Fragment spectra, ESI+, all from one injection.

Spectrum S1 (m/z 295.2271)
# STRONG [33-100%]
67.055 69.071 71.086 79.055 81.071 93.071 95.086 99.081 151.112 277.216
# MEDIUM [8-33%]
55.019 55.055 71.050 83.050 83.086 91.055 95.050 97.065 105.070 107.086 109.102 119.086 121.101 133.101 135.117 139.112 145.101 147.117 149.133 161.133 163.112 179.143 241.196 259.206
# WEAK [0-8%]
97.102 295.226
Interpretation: The ion is C18H31O3+. Estimated probability 1.00. Energy setting: 27.5.
Annotated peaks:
m/z 55.019 C3H3O+
m/z 55.055 C4H7+
m/z 67.055 C5H7+
m/z 69.071 C5H9+
m/z 71.050 C4H7O+
m/z 71.086 C5H11+
m/z 79.055 C6H7+
m/z 81.071 C6H9+
m/z 83.050 C5H7O+
m/z 83.086 C6H11+
m/z 91.055 C7H7+
m/z 93.071 C7H9+
m/z 95.050 C6H7O+
m/z 95.086 C7H11+
m/z 97.065 C6H9O+
m/z 97.102 C7H13+
m/z 99.081 C6H11O+
m/z 105.070 C8H9+
m/z 107.086 C8H11+
m/z 109.102 C8H13+
m/z 119.086 C9H11+
m/z 121.101 C9H13+
m/z 133.101 C10H13+
m/z 135.117 C10H15+
m/z 139.112 C9H15O+
m/z 145.101 C11H13+
m/z 147.117 C11H15+
m/z 149.133 C11H17+
m/z 151.112 C10H15O+
m/z 161.133 C12H17+
m/z 163.112 C11H15O+
m/z 179.143 C12H19O+
m/z 241.196 C18H25+
m/z 259.206 C18H27O+
m/z 277.216 C18H29O2+
m/z 295.226 C18H31O3+ (precursor)

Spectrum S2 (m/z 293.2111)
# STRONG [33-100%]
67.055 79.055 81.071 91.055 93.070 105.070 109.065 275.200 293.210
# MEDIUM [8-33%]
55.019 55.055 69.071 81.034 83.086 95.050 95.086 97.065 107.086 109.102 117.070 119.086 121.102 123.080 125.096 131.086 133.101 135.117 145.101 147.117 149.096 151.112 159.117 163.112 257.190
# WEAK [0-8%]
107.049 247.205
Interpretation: The ion is C18H29O3+. Estimated probability 1.00. Energy setting: 27.5.
Annotated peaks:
m/z 55.019 C3H3O+
m/z 55.055 C4H7+
m/z 67.055 C5H7+
m/z 69.071 C5H9+
m/z 79.055 C6H7+
m/z 81.034 C5H5O+
m/z 81.071 C6H9+
m/z 83.086 C6H11+
m/z 91.055 C7H7+
m/z 93.070 C7H9+
m/z 95.050 C6H7O+
m/z 95.086 C7H11+
m/z 97.065 C6H9O+
m/z 105.070 C8H9+
m/z 107.049 C7H7O+
m/z 107.086 C8H11+
m/z 109.065 C7H9O+
m/z 109.102 C8H13+
m/z 117.070 C9H9+
m/z 119.086 C9H11+
m/z 121.102 C9H13+
m/z 123.080 C8H11O+
m/z 125.096 C8H13O+
m/z 131.086 C10H11+
m/z 133.101 C10H13+
m/z 135.117 C10H15+
m/z 145.101 C11H13+
m/z 147.117 C11H15+
m/z 149.096 C10H13O+
m/z 151.112 C10H15O+
m/z 159.117 C12H15+
m/z 163.112 C11H15O+
m/z 247.205 C17H27O+
m/z 257.190 C18H25O+
m/z 275.200 C18H27O2+
m/z 293.210 C18H29O3+ (precursor)

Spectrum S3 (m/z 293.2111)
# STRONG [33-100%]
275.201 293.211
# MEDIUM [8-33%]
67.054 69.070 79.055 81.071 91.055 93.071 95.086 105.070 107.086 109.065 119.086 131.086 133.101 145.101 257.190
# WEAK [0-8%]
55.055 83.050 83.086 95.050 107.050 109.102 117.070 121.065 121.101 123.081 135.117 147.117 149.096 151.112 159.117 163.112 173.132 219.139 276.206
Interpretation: C18H29O3+; most likely C18H28O3 as [M+H]+. No structure assigned. Estimated probability 0.82. Energy setting: 27.5.
Annotated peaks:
m/z 55.055 C4H7+
m/z 67.054 C5H7+
m/z 69.070 C5H9+
m/z 79.055 C6H7+
m/z 81.071 C6H9+
m/z 83.050 C5H7O+
m/z 83.086 C6H11+
m/z 91.055 C7H7+
m/z 93.071 C7H9+
m/z 95.050 C6H7O+
m/z 95.086 C7H11+
m/z 105.070 C8H9+
m/z 107.050 C7H7O+
m/z 107.086 C8H11+
m/z 109.065 C7H9O+
m/z 109.102 C8H13+
m/z 117.070 C9H9+
m/z 119.086 C9H11+
m/z 121.065 C8H9O+
m/z 121.101 C9H13+
m/z 131.086 C10H11+
m/z 133.101 C10H13+
m/z 135.117 C10H15+
m/z 145.101 C11H13+
m/z 147.117 C11H15+
m/z 151.112 C10H15O+
m/z 159.117 C12H15+
m/z 163.112 C11H15O+
m/z 173.132 C13H17+
m/z 219.139 C14H19O2+
m/z 257.190 C18H25O+
m/z 275.201 C18H27O2+
m/z 293.211 C18H29O3+ (precursor)

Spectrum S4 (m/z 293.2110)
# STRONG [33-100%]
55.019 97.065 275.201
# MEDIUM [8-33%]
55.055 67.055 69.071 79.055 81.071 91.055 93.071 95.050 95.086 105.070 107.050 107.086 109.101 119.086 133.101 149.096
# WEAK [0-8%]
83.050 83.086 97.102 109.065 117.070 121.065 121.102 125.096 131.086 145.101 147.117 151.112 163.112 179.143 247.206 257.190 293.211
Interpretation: The ion is C18H29O3+. Estimated probability 1.00. Energy setting: 27.5.
Annotated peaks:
m/z 55.019 C3H3O+
m/z 55.055 C4H7+
m/z 67.055 C5H7+
m/z 69.071 C5H9+
m/z 79.055 C6H7+
m/z 81.071 C6H9+
m/z 83.050 C5H7O+
m/z 83.086 C6H11+
m/z 91.055 C7H7+
m/z 93.071 C7H9+
m/z 95.050 C6H7O+
m/z 95.086 C7H11+
m/z 97.065 C6H9O+
m/z 97.102 C7H13+
m/z 105.070 C8H9+
m/z 107.050 C7H7O+
m/z 107.086 C8H11+
m/z 109.065 C7H9O+
m/z 109.101 C8H13+
m/z 117.070 C9H9+
m/z 119.086 C9H11+
m/z 121.065 C8H9O+
m/z 121.102 C9H13+
m/z 125.096 C8H13O+
m/z 131.086 C10H11+
m/z 133.101 C10H13+
m/z 145.101 C11H13+
m/z 147.117 C11H15+
m/z 149.096 C10H13O+
m/z 151.112 C10H15O+
m/z 163.112 C11H15O+
m/z 179.143 C12H19O+
m/z 247.206 C17H27O+
m/z 257.190 C18H25O+
m/z 275.201 C18H27O2+
m/z 293.211 C18H29O3+ (precursor)

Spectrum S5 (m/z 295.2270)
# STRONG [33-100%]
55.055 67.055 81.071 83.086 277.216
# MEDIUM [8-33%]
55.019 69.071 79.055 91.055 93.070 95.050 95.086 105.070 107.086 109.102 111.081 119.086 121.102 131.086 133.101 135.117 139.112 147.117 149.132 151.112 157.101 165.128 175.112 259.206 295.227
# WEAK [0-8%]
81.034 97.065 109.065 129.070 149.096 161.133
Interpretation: The ion is C18H31O3+. Estimated probability 1.00. Energy setting: 27.5.
Annotated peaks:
m/z 55.019 C3H3O+
m/z 55.055 C4H7+
m/z 67.055 C5H7+
m/z 69.071 C5H9+
m/z 79.055 C6H7+
m/z 81.034 C5H5O+
m/z 81.071 C6H9+
m/z 83.086 C6H11+
m/z 91.055 C7H7+
m/z 93.070 C7H9+
m/z 95.050 C6H7O+
m/z 95.086 C7H11+
m/z 97.065 C6H9O+
m/z 105.070 C8H9+
m/z 107.086 C8H11+
m/z 109.065 C7H9O+
m/z 109.102 C8H13+
m/z 111.081 C7H11O+
m/z 119.086 C9H11+
m/z 121.102 C9H13+
m/z 129.070 C10H9+
m/z 131.086 C10H11+
m/z 133.101 C10H13+
m/z 135.117 C10H15+
m/z 139.112 C9H15O+
m/z 147.117 C11H15+
m/z 149.096 C10H13O+
m/z 149.132 C11H17+
m/z 151.112 C10H15O+
m/z 157.101 C12H13+
m/z 161.133 C12H17+
m/z 165.128 C11H17O+
m/z 259.206 C18H27O+
m/z 277.216 C18H29O2+
m/z 295.227 C18H31O3+ (precursor)

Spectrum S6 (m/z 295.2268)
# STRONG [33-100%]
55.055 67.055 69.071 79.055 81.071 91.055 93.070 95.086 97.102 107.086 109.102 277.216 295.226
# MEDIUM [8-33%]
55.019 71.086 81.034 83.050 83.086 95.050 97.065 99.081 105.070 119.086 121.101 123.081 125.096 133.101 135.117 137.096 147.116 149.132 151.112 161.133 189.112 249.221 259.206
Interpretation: The ion is C18H31O3+. Estimated probability 1.00. Energy setting: 27.5.
Annotated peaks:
m/z 55.019 C3H3O+
m/z 55.055 C4H7+
m/z 67.055 C5H7+
m/z 69.071 C5H9+
m/z 71.086 C5H11+
m/z 79.055 C6H7+
m/z 81.034 C5H5O+
m/z 81.071 C6H9+
m/z 83.050 C5H7O+
m/z 83.086 C6H11+
m/z 91.055 C7H7+
m/z 93.070 C7H9+
m/z 95.050 C6H7O+
m/z 95.086 C7H11+
m/z 97.065 C6H9O+
m/z 97.102 C7H13+
m/z 99.081 C6H11O+
m/z 105.070 C8H9+
m/z 107.086 C8H11+
m/z 109.102 C8H13+
m/z 119.086 C9H11+
m/z 121.101 C9H13+
m/z 123.081 C8H11O+
m/z 125.096 C8H13O+
m/z 133.101 C10H13+
m/z 135.117 C10H15+
m/z 137.096 C9H13O+
m/z 147.116 C11H15+
m/z 149.132 C11H17+
m/z 151.112 C10H15O+
m/z 161.133 C12H17+
m/z 249.221 C17H29O+
m/z 259.206 C18H27O+
m/z 277.216 C18H29O2+
m/z 295.226 C18H31O3+ (precursor)

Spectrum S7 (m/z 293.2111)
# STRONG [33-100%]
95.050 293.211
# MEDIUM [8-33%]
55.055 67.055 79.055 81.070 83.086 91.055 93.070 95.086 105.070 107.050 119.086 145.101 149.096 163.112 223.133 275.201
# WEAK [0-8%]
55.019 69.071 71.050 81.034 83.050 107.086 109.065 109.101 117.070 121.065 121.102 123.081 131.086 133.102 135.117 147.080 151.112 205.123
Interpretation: The ion is C18H29O3+. Estimated probability 1.00. Energy setting: 27.5.
Annotated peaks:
m/z 55.019 C3H3O+
m/z 55.055 C4H7+
m/z 67.055 C5H7+
m/z 69.071 C5H9+
m/z 79.055 C6H7+
m/z 81.034 C5H5O+
m/z 81.070 C6H9+
m/z 83.086 C6H11+
m/z 91.055 C7H7+
m/z 93.070 C7H9+
m/z 95.050 C6H7O+
m/z 95.086 C7H11+
m/z 105.070 C8H9+
m/z 107.050 C7H7O+
m/z 107.086 C8H11+
m/z 109.065 C7H9O+
m/z 109.101 C8H13+
m/z 119.086 C9H11+
m/z 121.065 C8H9O+
m/z 121.102 C9H13+
m/z 131.086 C10H11+
m/z 145.101 C11H13+
m/z 147.080 C10H11O+
m/z 149.096 C10H13O+
m/z 151.112 C10H15O+
m/z 163.112 C11H15O+
m/z 223.133 C13H19O3+
m/z 275.201 C18H27O2+
m/z 293.211 C18H29O3+ (precursor)

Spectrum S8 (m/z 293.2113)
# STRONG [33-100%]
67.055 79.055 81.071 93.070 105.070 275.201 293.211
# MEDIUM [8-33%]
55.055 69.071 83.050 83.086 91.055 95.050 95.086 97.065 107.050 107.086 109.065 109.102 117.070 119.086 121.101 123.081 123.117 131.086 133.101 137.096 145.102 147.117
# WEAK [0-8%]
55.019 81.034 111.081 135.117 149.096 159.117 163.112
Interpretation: The ion is C18H29O3+. Estimated probability 1.00. Energy setting: 27.5.
Annotated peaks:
m/z 55.019 C3H3O+
m/z 55.055 C4H7+
m/z 67.055 C5H7+
m/z 69.071 C5H9+
m/z 79.055 C6H7+
m/z 81.034 C5H5O+
m/z 81.071 C6H9+
m/z 83.050 C5H7O+
m/z 83.086 C6H11+
m/z 91.055 C7H7+
m/z 93.070 C7H9+
m/z 95.050 C6H7O+
m/z 95.086 C7H11+
m/z 97.065 C6H9O+
m/z 105.070 C8H9+
m/z 107.050 C7H7O+
m/z 107.086 C8H11+
m/z 109.065 C7H9O+
m/z 109.102 C8H13+
m/z 111.081 C7H11O+
m/z 117.070 C9H9+
m/z 119.086 C9H11+
m/z 121.101 C9H13+
m/z 123.081 C8H11O+
m/z 123.117 C9H15+
m/z 131.086 C10H11+
m/z 133.101 C10H13+
m/z 135.117 C10H15+
m/z 137.096 C9H13O+
m/z 145.102 C11H13+
m/z 147.117 C11H15+
m/z 149.096 C10H13O+
m/z 159.117 C12H15+
m/z 163.112 C11H15O+
m/z 275.201 C18H27O2+
m/z 293.211 C18H29O3+ (precursor)

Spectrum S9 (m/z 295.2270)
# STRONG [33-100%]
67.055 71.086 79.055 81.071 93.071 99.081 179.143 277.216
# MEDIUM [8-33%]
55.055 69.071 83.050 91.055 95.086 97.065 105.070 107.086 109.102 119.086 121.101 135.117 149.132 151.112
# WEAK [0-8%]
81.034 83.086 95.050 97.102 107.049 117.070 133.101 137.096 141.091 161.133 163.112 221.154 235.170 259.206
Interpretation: C18H31O3+; most likely C18H30O3 as [M+H]+. No structure assigned. Estimated probability 0.92. Energy setting: 27.5.
Annotated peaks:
m/z 55.055 C4H7+
m/z 67.055 C5H7+
m/z 69.071 C5H9+
m/z 71.086 C5H11+
m/z 79.055 C6H7+
m/z 81.034 C5H5O+
m/z 81.071 C6H9+
m/z 83.050 C5H7O+
m/z 83.086 C6H11+
m/z 91.055 C7H7+
m/z 93.071 C7H9+
m/z 95.050 C6H7O+
m/z 95.086 C7H11+
m/z 97.065 C6H9O+
m/z 97.102 C7H13+
m/z 99.081 C6H11O+
m/z 105.070 C8H9+
m/z 107.049 C7H7O+
m/z 107.086 C8H11+
m/z 109.102 C8H13+
m/z 119.086 C9H11+
m/z 121.101 C9H13+
m/z 133.101 C10H13+
m/z 135.117 C10H15+
m/z 137.096 C9H13O+
m/z 149.132 C11H17+
m/z 151.112 C10H15O+
m/z 161.133 C12H17+
m/z 163.112 C11H15O+
m/z 179.143 C12H19O+
m/z 235.170 C15H23O2+
m/z 277.216 C18H29O2+

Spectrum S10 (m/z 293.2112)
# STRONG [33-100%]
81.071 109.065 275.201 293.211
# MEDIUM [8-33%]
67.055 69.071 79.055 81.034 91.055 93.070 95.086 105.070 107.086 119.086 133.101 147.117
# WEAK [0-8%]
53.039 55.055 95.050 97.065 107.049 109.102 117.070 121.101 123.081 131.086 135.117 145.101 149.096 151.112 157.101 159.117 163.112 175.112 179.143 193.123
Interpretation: The ion is C18H29O3+. Estimated probability 1.00. Energy setting: 27.5.
Annotated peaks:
m/z 53.039 C4H5+
m/z 55.055 C4H7+
m/z 67.055 C5H7+
m/z 69.071 C5H9+
m/z 79.055 C6H7+
m/z 81.034 C5H5O+
m/z 81.071 C6H9+
m/z 91.055 C7H7+
m/z 93.070 C7H9+
m/z 95.050 C6H7O+
m/z 95.086 C7H11+
m/z 97.065 C6H9O+
m/z 105.070 C8H9+
m/z 107.049 C7H7O+
m/z 107.086 C8H11+
m/z 109.065 C7H9O+
m/z 117.070 C9H9+
m/z 119.086 C9H11+
m/z 131.086 C10H11+
m/z 133.101 C10H13+
m/z 147.117 C11H15+
m/z 149.096 C10H13O+
m/z 175.112 C12H15O+
m/z 193.123 C12H17O2+
m/z 275.201 C18H27O2+
m/z 293.211 C18H29O3+ (precursor)

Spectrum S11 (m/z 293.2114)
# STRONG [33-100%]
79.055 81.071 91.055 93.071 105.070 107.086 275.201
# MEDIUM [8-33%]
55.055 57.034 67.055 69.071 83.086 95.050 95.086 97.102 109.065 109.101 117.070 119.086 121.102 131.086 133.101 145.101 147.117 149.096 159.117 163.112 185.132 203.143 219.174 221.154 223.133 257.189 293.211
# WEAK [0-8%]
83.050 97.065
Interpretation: C18H29O3+; most likely C18H28O3 as [M+H]+. No structure assigned. Estimated probability 0.84. Energy setting: 27.5.
Annotated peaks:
m/z 55.055 C4H7+
m/z 57.034 C3H5O+
m/z 67.055 C5H7+
m/z 69.071 C5H9+
m/z 79.055 C6H7+
m/z 81.071 C6H9+
m/z 83.050 C5H7O+
m/z 83.086 C6H11+
m/z 91.055 C7H7+
m/z 93.071 C7H9+
m/z 95.050 C6H7O+
m/z 95.086 C7H11+
m/z 97.065 C6H9O+
m/z 97.102 C7H13+
m/z 105.070 C8H9+
m/z 107.086 C8H11+
m/z 109.065 C7H9O+
m/z 109.101 C8H13+
m/z 117.070 C9H9+
m/z 119.086 C9H11+
m/z 121.102 C9H13+
m/z 131.086 C10H11+
m/z 133.101 C10H13+
m/z 145.101 C11H13+
m/z 147.117 C11H15+
m/z 149.096 C10H13O+
m/z 159.117 C12H15+
m/z 163.112 C11H15O+
m/z 203.143 C14H19O+
m/z 219.174 C15H23O+
m/z 221.154 C14H21O2+
m/z 223.133 C13H19O3+
m/z 275.201 C18H27O2+
m/z 293.211 C18H29O3+ (precursor)

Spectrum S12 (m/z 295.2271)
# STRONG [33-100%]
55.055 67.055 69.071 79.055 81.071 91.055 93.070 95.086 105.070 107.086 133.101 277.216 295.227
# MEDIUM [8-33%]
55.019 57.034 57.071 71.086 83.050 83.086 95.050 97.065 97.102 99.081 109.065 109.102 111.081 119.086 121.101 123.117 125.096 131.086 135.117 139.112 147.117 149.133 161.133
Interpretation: The ion is C18H31O3+. Estimated probability 1.00. Energy setting: 27.5.
Annotated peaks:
m/z 55.019 C3H3O+
m/z 55.055 C4H7+
m/z 57.034 C3H5O+
m/z 57.071 C4H9+
m/z 67.055 C5H7+
m/z 69.071 C5H9+
m/z 71.086 C5H11+
m/z 79.055 C6H7+
m/z 81.071 C6H9+
m/z 83.050 C5H7O+
m/z 83.086 C6H11+
m/z 91.055 C7H7+
m/z 93.070 C7H9+
m/z 95.050 C6H7O+
m/z 95.086 C7H11+
m/z 97.065 C6H9O+
m/z 97.102 C7H13+
m/z 99.081 C6H11O+
m/z 105.070 C8H9+
m/z 107.086 C8H11+
m/z 109.065 C7H9O+
m/z 109.102 C8H13+
m/z 111.081 C7H11O+
m/z 119.086 C9H11+
m/z 121.101 C9H13+
m/z 123.117 C9H15+
m/z 125.096 C8H13O+
m/z 131.086 C10H11+
m/z 133.101 C10H13+
m/z 135.117 C10H15+
m/z 139.112 C9H15O+
m/z 147.117 C11H15+
m/z 149.133 C11H17+
m/z 161.133 C12H17+
m/z 277.216 C18H29O2+
m/z 295.227 C18H31O3+ (precursor)

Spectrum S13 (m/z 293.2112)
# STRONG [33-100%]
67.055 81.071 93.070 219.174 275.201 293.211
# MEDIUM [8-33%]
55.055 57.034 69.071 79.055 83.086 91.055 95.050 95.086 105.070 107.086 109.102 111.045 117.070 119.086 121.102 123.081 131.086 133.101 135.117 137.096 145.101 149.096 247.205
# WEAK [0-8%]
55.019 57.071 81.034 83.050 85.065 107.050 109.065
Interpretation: The ion is C18H29O3+. Estimated probability 1.00. Energy setting: 27.5.
Annotated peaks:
m/z 55.019 C3H3O+
m/z 55.055 C4H7+
m/z 57.034 C3H5O+
m/z 57.071 C4H9+
m/z 67.055 C5H7+
m/z 69.071 C5H9+
m/z 79.055 C6H7+
m/z 81.034 C5H5O+
m/z 81.071 C6H9+
m/z 83.050 C5H7O+
m/z 83.086 C6H11+
m/z 85.065 C5H9O+
m/z 91.055 C7H7+
m/z 93.070 C7H9+
m/z 95.050 C6H7O+
m/z 95.086 C7H11+
m/z 105.070 C8H9+
m/z 107.050 C7H7O+
m/z 107.086 C8H11+
m/z 109.065 C7H9O+
m/z 109.102 C8H13+
m/z 111.045 C6H7O2+
m/z 117.070 C9H9+
m/z 119.086 C9H11+
m/z 121.102 C9H13+
m/z 123.081 C8H11O+
m/z 131.086 C10H11+
m/z 133.101 C10H13+
m/z 135.117 C10H15+
m/z 137.096 C9H13O+
m/z 145.101 C11H13+
m/z 149.096 C10H13O+
m/z 219.174 C15H23O+
m/z 247.205 C17H27O+
m/z 275.201 C18H27O2+
m/z 293.211 C18H29O3+ (precursor)

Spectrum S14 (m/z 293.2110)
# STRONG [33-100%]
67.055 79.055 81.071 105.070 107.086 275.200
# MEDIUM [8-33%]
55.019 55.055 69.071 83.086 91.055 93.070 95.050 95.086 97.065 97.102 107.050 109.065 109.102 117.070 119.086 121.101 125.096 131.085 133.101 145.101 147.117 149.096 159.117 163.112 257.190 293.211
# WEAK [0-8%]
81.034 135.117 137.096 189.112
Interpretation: The ion is C18H29O3+. Estimated probability 1.00. Energy setting: 27.5.
Annotated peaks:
m/z 55.019 C3H3O+
m/z 55.055 C4H7+
m/z 67.055 C5H7+
m/z 69.071 C5H9+
m/z 79.055 C6H7+
m/z 81.034 C5H5O+
m/z 81.071 C6H9+
m/z 83.086 C6H11+
m/z 91.055 C7H7+
m/z 93.070 C7H9+
m/z 95.050 C6H7O+
m/z 95.086 C7H11+
m/z 97.065 C6H9O+
m/z 97.102 C7H13+
m/z 105.070 C8H9+
m/z 107.050 C7H7O+
m/z 107.086 C8H11+
m/z 109.065 C7H9O+
m/z 109.102 C8H13+
m/z 117.070 C9H9+
m/z 119.086 C9H11+
m/z 121.101 C9H13+
m/z 125.096 C8H13O+
m/z 131.085 C10H11+
m/z 133.101 C10H13+
m/z 135.117 C10H15+
m/z 137.096 C9H13O+
m/z 145.101 C11H13+
m/z 147.117 C11H15+
m/z 149.096 C10H13O+
m/z 159.117 C12H15+
m/z 163.112 C11H15O+
m/z 257.190 C18H25O+
m/z 275.200 C18H27O2+
m/z 293.211 C18H29O3+ (precursor)

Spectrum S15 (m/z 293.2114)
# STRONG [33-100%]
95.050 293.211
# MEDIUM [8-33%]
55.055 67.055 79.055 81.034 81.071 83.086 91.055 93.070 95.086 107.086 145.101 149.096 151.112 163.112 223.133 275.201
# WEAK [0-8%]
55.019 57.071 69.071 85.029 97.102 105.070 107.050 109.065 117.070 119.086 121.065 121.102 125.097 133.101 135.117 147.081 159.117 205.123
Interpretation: The ion is C18H29O3+. Estimated probability 1.00. Energy setting: 27.5.
Annotated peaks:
m/z 55.055 C4H7+
m/z 57.071 C4H9+
m/z 67.055 C5H7+
m/z 69.071 C5H9+
m/z 79.055 C6H7+
m/z 81.034 C5H5O+
m/z 81.071 C6H9+
m/z 83.086 C6H11+
m/z 91.055 C7H7+
m/z 93.070 C7H9+
m/z 95.050 C6H7O+
m/z 95.086 C7H11+
m/z 97.102 C7H13+
m/z 105.070 C8H9+
m/z 107.050 C7H7O+
m/z 107.086 C8H11+
m/z 109.065 C7H9O+
m/z 119.086 C9H11+
m/z 121.102 C9H13+
m/z 135.117 C10H15+
m/z 145.101 C11H13+
m/z 149.096 C10H13O+
m/z 151.112 C10H15O+
m/z 159.117 C12H15+
m/z 163.112 C11H15O+
m/z 205.123 C13H17O2+
m/z 223.133 C13H19O3+
m/z 275.201 C18H27O2+
m/z 293.211 C18H29O3+ (precursor)

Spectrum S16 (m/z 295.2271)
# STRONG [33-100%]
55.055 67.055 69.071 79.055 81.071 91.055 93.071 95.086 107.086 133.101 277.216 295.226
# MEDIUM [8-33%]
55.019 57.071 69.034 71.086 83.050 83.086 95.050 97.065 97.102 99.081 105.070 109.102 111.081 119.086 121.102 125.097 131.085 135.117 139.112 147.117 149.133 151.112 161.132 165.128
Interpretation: The ion is C18H31O3+. Estimated probability 1.00. Energy setting: 27.5.
Annotated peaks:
m/z 55.019 C3H3O+
m/z 55.055 C4H7+
m/z 57.071 C4H9+
m/z 67.055 C5H7+
m/z 69.034 C4H5O+
m/z 69.071 C5H9+
m/z 71.086 C5H11+
m/z 79.055 C6H7+
m/z 81.071 C6H9+
m/z 83.050 C5H7O+
m/z 83.086 C6H11+
m/z 91.055 C7H7+
m/z 93.071 C7H9+
m/z 95.050 C6H7O+
m/z 95.086 C7H11+
m/z 97.065 C6H9O+
m/z 97.102 C7H13+
m/z 99.081 C6H11O+
m/z 105.070 C8H9+
m/z 107.086 C8H11+
m/z 109.102 C8H13+
m/z 111.081 C7H11O+
m/z 119.086 C9H11+
m/z 121.102 C9H13+
m/z 125.097 C8H13O+
m/z 131.085 C10H11+
m/z 133.101 C10H13+
m/z 135.117 C10H15+
m/z 139.112 C9H15O+
m/z 147.117 C11H15+
m/z 149.133 C11H17+
m/z 151.112 C10H15O+
m/z 161.132 C12H17+
m/z 165.128 C11H17O+
m/z 277.216 C18H29O2+
m/z 295.226 C18H31O3+ (precursor)

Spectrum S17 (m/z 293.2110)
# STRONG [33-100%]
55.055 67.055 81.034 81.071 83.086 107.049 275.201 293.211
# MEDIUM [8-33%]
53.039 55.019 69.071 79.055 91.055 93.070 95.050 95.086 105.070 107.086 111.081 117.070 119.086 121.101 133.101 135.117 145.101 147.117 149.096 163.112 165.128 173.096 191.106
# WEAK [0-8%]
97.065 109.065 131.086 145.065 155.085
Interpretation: The ion is C18H29O3+. Estimated probability 1.00. Energy setting: 27.5.
Annotated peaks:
m/z 53.039 C4H5+
m/z 55.019 C3H3O+
m/z 55.055 C4H7+
m/z 67.055 C5H7+
m/z 69.071 C5H9+
m/z 79.055 C6H7+
m/z 81.034 C5H5O+
m/z 81.071 C6H9+
m/z 83.086 C6H11+
m/z 91.055 C7H7+
m/z 93.070 C7H9+
m/z 95.050 C6H7O+
m/z 95.086 C7H11+
m/z 97.065 C6H9O+
m/z 105.070 C8H9+
m/z 107.049 C7H7O+
m/z 107.086 C8H11+
m/z 109.065 C7H9O+
m/z 111.081 C7H11O+
m/z 117.070 C9H9+
m/z 119.086 C9H11+
m/z 121.101 C9H13+
m/z 131.086 C10H11+
m/z 133.101 C10H13+
m/z 135.117 C10H15+
m/z 145.065 C10H9O+
m/z 145.101 C11H13+
m/z 147.117 C11H15+
m/z 149.096 C10H13O+
m/z 155.085 C12H11+
m/z 163.112 C11H15O+
m/z 165.128 C11H17O+
m/z 191.106 C12H15O2+
m/z 275.201 C18H27O2+
m/z 293.211 C18H29O3+ (precursor)

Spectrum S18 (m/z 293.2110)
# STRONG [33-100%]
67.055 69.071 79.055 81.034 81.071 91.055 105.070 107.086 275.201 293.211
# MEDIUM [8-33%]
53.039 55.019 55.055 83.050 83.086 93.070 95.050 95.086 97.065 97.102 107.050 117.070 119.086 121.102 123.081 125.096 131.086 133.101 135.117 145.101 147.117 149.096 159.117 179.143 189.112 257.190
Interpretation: The ion is C18H29O3+. Estimated probability 1.00. Energy setting: 27.5.
Annotated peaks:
m/z 53.039 C4H5+
m/z 55.019 C3H3O+
m/z 55.055 C4H7+
m/z 67.055 C5H7+
m/z 69.071 C5H9+
m/z 79.055 C6H7+
m/z 81.034 C5H5O+
m/z 81.071 C6H9+
m/z 83.050 C5H7O+
m/z 83.086 C6H11+
m/z 91.055 C7H7+
m/z 93.070 C7H9+
m/z 95.050 C6H7O+
m/z 95.086 C7H11+
m/z 97.065 C6H9O+
m/z 97.102 C7H13+
m/z 105.070 C8H9+
m/z 107.050 C7H7O+
m/z 107.086 C8H11+
m/z 117.070 C9H9+
m/z 119.086 C9H11+
m/z 121.102 C9H13+
m/z 123.081 C8H11O+
m/z 125.096 C8H13O+
m/z 131.086 C10H11+
m/z 133.101 C10H13+
m/z 135.117 C10H15+
m/z 145.101 C11H13+
m/z 147.117 C11H15+
m/z 149.096 C10H13O+
m/z 159.117 C12H15+
m/z 179.143 C12H19O+
m/z 257.190 C18H25O+
m/z 275.201 C18H27O2+
m/z 293.211 C18H29O3+ (precursor)

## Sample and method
Study organism: Rostellularia procumbens
Mass spectrometer: Q Exactive
Project: Reference metabolome of Rostellularia procumbens, several tissues, redundant spectra removed
